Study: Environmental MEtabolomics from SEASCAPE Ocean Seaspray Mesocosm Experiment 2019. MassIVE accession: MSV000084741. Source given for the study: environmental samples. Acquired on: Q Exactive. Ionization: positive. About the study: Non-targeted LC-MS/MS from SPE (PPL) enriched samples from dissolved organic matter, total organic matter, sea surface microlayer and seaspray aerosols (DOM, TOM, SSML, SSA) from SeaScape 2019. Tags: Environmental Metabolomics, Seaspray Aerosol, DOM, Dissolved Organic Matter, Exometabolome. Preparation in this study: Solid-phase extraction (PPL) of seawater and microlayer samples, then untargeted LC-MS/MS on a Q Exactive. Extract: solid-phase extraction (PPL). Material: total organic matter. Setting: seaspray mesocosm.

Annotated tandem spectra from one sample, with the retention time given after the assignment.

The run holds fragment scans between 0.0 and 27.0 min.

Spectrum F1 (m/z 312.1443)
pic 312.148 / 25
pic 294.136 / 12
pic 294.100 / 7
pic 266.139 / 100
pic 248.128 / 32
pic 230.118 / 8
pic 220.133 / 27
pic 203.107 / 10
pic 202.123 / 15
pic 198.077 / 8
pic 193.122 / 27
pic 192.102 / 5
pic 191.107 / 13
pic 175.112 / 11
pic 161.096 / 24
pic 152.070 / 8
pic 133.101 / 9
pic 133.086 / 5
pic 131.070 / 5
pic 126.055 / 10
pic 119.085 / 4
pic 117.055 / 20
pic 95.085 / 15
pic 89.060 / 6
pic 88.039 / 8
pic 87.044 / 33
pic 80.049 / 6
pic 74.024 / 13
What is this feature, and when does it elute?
C15H21NO6, [M+H]+: 3-Pyrrolidineacetic acid, 2-carboxy-4-[(1Z,3E,5R)-5-carboxy-1-methyl-1,3-hexadien-1-yl]-, (2S,3S,4S)- or an isomer (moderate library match). CC(=CC=CC(C)C(=O)O)C1CNC(C(=O)O)C1CC(=O)O. Class: Organic acids and derivatives > Carboxylic acids and derivatives. tR 4.35 min.
Fragment ions: m/z 74.024 C2H4NO2+; m/z 80.049 C5H6N+; m/z 88.039 C3H6NO2+; m/z 95.085 C7H11+; m/z 119.085 C9H11+; m/z 126.055 C6H8NO2+; m/z 133.101 C10H13+; m/z 152.070 C8H10NO2+; m/z 161.096 C11H13O+; m/z 175.112 C12H15O+; m/z 191.107 C12H15O2+; m/z 192.102 C11H14NO2+; m/z 193.122 C12H17O2+; m/z 198.077 C9H12NO4+; m/z 202.123 C13H16NO+; m/z 203.107 C13H15O2+; m/z 220.133 C13H18NO2+; m/z 230.118 C14H16NO2+; m/z 248.128 C14H18NO3+; m/z 266.139 C14H20NO4+

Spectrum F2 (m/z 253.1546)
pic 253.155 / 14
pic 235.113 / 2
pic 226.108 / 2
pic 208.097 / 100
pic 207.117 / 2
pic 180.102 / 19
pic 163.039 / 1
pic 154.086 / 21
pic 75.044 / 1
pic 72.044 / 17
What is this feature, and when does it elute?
Likely formula C13H20N2O3 ([M+H]+, ion C13H21N2O3+). Confidence 0.76. tR 3.38 min.
Fragment ions: m/z 72.044 C3H6NO+; m/z 154.086 C8H12NO2+; m/z 180.102 C10H14NO2+; m/z 208.097 C11H14NO3+; m/z 253.155 C13H21N2O3+ precursor
Possible structures for C13H20N2O3 [M+H]+ (probability): COc1ccc(OC(=O)N(C)C)c(CN(C)C)c1, p=6%; COc1ccc(CN(C)C)c(OC(=O)N(C)C)c1, p=4%; none of these, p=90%

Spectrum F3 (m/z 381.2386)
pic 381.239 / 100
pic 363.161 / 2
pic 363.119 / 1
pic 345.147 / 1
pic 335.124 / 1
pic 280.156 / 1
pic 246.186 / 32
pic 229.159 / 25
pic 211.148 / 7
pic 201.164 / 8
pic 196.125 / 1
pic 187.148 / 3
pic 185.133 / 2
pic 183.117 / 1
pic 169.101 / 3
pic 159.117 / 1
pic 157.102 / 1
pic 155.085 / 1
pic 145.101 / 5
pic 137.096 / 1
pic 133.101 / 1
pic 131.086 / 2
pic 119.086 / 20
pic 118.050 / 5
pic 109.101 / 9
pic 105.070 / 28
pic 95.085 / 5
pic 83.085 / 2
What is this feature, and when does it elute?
Level 4: C20H32N2O5 | [M+H]+. tR 4.38 min.
Fragment ions: m/z 83.085 C6H11+; m/z 95.085 C7H11+; m/z 105.070 C8H9+; m/z 109.101 C8H13+; m/z 118.050 C4H8NO3+; m/z 119.086 C9H11+; m/z 131.086 C10H11+; m/z 133.101 C10H13+; m/z 145.101 C11H13+; m/z 169.101 C13H13+; m/z 185.133 C14H17+; m/z 187.148 C14H19+; m/z 201.164 C15H21+; m/z 229.159 C16H21O+; m/z 246.186 C16H24NO+; m/z 381.239 C20H33N2O5+ precursor

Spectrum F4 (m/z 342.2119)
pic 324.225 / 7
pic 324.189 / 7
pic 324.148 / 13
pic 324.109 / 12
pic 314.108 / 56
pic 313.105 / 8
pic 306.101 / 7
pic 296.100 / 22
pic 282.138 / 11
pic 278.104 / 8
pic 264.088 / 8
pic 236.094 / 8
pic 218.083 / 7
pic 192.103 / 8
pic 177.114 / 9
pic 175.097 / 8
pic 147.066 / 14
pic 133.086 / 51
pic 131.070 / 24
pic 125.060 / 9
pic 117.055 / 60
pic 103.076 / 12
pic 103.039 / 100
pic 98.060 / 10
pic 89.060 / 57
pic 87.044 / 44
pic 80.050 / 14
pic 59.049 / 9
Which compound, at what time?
Likely formula C14H28O8 ([M+NH4]+, ion C14H32NO8+). Confidence 0.95. tR 3.87 min.
Fragment ions: m/z 59.049 C3H7O+; m/z 87.044 C4H7O2+; m/z 89.060 C4H9O2+; m/z 103.039 C4H7O3+; m/z 103.076 C5H11O2+; m/z 117.055 C5H9O3+; m/z 125.060 C7H9O2+; m/z 131.070 C6H11O3+; m/z 133.086 C6H13O3+; m/z 147.066 C6H11O4+; m/z 175.097 C8H15O4+

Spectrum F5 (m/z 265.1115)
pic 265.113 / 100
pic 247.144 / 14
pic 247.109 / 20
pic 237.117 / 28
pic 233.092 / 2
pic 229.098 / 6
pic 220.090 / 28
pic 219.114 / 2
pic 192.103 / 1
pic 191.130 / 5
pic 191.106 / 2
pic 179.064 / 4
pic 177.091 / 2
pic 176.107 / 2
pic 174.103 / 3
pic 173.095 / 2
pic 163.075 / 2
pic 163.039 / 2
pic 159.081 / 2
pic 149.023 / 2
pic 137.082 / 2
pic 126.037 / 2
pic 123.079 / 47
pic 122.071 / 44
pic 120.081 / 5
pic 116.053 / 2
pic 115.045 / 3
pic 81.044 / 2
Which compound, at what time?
The ion is C12H17N4OS+. Confidence 0.93. tR 2.82 min.
Fragment ions: m/z 81.044 C4H5N2+; m/z 116.053 C5H10NS+; m/z 120.081 C8H10N+; m/z 122.071 C6H8N3+; m/z 123.079 C6H9N3+•; m/z 137.082 C6H9N4+; m/z 174.103 C10H12N3+; m/z 176.107 C11H14NO+; m/z 179.064 C9H11N2S+; m/z 191.130 C10H15N4+; m/z 220.090 C11H14N3S+; m/z 237.117 C11H17N4S+; m/z 265.113 C12H17N4OS+ precursor

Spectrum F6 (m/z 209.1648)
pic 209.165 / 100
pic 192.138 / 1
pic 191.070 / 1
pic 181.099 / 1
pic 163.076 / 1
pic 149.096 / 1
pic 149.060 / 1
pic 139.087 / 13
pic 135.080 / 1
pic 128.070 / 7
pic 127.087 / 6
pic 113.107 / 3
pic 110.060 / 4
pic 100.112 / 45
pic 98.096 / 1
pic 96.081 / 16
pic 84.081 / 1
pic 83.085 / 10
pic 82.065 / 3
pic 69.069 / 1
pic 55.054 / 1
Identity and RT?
The ion is C12H21N2O+. Confidence 0.99. tR 2.28 min.
Fragment ions: m/z 82.065 C5H8N+; m/z 83.085 C6H11+; m/z 96.081 C6H10N+; m/z 100.112 C6H14N+; m/z 110.060 C6H8NO+; m/z 113.107 C6H13N2+; m/z 127.087 C6H11N2O+; m/z 139.087 C7H11N2O+; m/z 209.165 C12H21N2O+ precursor
